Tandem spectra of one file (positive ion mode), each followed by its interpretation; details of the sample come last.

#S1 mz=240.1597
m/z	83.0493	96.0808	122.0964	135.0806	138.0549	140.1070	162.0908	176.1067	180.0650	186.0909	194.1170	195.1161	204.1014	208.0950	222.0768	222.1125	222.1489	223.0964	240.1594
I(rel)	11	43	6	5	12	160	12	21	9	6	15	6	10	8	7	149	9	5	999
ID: Ion C13H22NO3+, likely [M+H]+ of C13H21NO3; structure open. tR 261 s.
Fragment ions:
- 240.1594 C13H22NO3+ (precursor)
- 222.1489 C13H20NO2+ (loss of H2O)
- 194.1170 C11H16NO2+ (loss of C2H6O)
- 176.1067 C11H14NO+ (loss of C2H8O2)
- 162.0908 C10H12NO+ (loss of C3H10O2)
- 140.1070 C8H14NO+
- 138.0549 C7H8NO2+
- 96.0808 C6H10N+
- 83.0493 C5H7O+

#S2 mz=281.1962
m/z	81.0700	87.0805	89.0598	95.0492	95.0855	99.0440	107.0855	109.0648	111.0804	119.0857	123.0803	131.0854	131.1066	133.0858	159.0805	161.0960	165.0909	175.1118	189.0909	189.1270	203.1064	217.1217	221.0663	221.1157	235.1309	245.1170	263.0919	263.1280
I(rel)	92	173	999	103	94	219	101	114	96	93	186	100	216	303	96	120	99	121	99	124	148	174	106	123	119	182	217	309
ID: Ion C13H29O6+, likely [M+H]+ of C13H28O6; structure open. tR 295 s.
Fragment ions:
- 165.0909 C10H13O2+
- 131.1066 C7H15O2+
- 131.0854 C10H11+
- 119.0857 C9H11+
- 111.0804 C7H11O+
- 109.0648 C7H9O+
- 107.0855 C8H11+
- 99.0440 C5H7O2+
- 95.0855 C7H11+
- 95.0492 C6H7O+
- 89.0598 C4H9O2+
- 87.0805 C5H11O+
- 81.0700 C6H9+
Ranked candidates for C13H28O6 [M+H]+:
- 2-[2-[2-[2-(2-propoxyethoxy)ethoxy]ethoxy]ethoxy]ethanol, CCCOCCOCCOCCOCCOCCO (0.21)
- not listed (0.79)

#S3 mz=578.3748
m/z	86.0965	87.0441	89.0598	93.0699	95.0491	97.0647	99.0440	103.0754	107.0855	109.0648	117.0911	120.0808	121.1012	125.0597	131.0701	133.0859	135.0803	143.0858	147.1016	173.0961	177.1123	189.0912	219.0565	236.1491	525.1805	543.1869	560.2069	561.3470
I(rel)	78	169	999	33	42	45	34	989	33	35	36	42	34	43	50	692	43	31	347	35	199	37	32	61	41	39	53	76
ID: Ion C25H56NO13+, likely [M+NH4]+ of C25H52O13; structure open. tR 301 s.
Fragment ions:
- 561.3470 C25H53O13+ (loss of NH3)
- 236.1491 C10H22NO5+
- 177.1123 C8H17O4+
- 147.1016 C7H15O3+
- 135.0803 C9H11O+
- 131.0701 C6H11O3+
- 125.0597 C7H9O2+
- 103.0754 C5H11O2+
- 97.0647 C6H9O+
- 95.0491 C6H7O+
- 89.0598 C4H9O2+
- 87.0441 C4H7O2+
Ranked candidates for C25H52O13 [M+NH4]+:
- COCCOCCOCCOCCOCCOCCOCCOCCOCCOCCOCCOCCO (0.30)
- OCCOCCOCCOCCOCCOCCCOCCOCCOCCOCCOCCOCCO (in silico) (0.03)
- not listed (0.67)

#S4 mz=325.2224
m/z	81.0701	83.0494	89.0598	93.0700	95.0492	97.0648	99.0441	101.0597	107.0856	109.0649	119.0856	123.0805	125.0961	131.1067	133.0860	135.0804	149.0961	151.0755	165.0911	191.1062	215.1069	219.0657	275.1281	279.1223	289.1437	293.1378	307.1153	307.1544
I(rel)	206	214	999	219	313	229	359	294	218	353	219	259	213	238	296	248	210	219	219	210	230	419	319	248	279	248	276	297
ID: Composition C15H33O7+; not identified further. Another ion of the same compound would help confirm this. tR 312 s.
Fragment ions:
- 165.0911 C10H13O2+
- 151.0755 C9H11O2+
- 149.0961 C10H13O+
- 135.0804 C9H11O+
- 131.1067 C7H15O2+
- 125.0961 C8H13O+
- 119.0856 C9H11+
- 109.0649 C7H9O+
- 107.0856 C8H11+
- 101.0597 C5H9O2+
- 99.0441 C5H7O2+
- 97.0648 C6H9O+
- 95.0492 C6H7O+
- 93.0700 C7H9+
- 89.0598 C4H9O2+
- 83.0494 C5H7O+
- 81.0701 C6H9+

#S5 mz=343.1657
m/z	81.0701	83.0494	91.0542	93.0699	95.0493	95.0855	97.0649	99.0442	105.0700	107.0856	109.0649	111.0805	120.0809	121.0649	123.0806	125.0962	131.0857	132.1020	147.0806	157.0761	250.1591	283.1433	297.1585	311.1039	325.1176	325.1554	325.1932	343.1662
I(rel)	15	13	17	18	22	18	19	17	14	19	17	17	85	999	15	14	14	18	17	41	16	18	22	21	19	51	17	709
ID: Ion C19H23N2O4+, likely [M+H]+ of C19H22N2O4; structure open. tR 315 s.
Fragment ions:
- 343.1662 C19H23N2O4+ (precursor)
- 325.1554 C19H21N2O3+ (loss of H2O)
- 157.0761 C10H9N2+
- 121.0649 C8H9O+
- 120.0809 C8H10N+

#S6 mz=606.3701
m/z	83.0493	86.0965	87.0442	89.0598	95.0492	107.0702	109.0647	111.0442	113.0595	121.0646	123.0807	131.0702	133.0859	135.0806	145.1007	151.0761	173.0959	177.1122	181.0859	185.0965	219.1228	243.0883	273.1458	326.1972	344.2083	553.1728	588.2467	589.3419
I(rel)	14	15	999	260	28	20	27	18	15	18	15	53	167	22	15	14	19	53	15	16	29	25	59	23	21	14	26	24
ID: Ion C26H56NO14+, likely [M+NH4]+ of C26H52O14; structure open. tR 318 s.
Fragment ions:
- 177.1122 C8H17O4+
- 131.0702 C6H11O3+
- 89.0598 C4H9O2+
- 87.0442 C4H7O2+
Ranked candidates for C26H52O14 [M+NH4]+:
- CC(=O)OCCOCCOCCOCCOCCOCCOCCOCCOCCOCCOCCOCCO (in silico) (0.23)
- not listed (0.77)

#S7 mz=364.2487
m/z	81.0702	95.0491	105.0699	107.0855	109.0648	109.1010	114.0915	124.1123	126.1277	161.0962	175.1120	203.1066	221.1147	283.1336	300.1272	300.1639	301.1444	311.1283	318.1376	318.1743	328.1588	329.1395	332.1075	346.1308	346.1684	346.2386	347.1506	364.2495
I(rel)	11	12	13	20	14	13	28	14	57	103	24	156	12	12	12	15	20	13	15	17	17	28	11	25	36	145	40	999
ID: Composition C21H34NO4+; not identified further. tR 318 s.
Fragment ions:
- 364.2495 C21H34NO4+ (precursor)
- 346.2386 C21H32NO3+ (loss of H2O)
- 203.1066 C13H15O2+
- 175.1120 C12H15O+
- 161.0962 C11H13O+
- 126.1277 C8H16N+
- 124.1123 C8H14N+
- 114.0915 C6H12NO+
- 109.1010 C8H13+
- 109.0648 C7H9O+
- 107.0855 C8H11+
- 105.0699 C8H9+
- 95.0491 C6H7O+
- 81.0702 C6H9+

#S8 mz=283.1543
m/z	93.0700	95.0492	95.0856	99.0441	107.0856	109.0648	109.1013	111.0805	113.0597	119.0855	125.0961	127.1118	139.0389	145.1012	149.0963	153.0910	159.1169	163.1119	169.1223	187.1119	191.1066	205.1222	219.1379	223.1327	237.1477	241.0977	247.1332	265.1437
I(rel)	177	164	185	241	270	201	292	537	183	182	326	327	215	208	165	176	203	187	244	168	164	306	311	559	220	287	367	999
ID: No confident match or formula. tR 351 s.

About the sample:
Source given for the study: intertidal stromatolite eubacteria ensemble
Instrument: Q Exactive
Preparation in this study: Water filtered, solid-phase extracted (PPL), eluted with methanol; reverse-phase C18 LC-MS on Q Exactive, positive electrospray.
Site: S3
Setting: stromatolite barrage pool
Method: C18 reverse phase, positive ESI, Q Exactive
Material: pool water (dissolved organic matter)
Study: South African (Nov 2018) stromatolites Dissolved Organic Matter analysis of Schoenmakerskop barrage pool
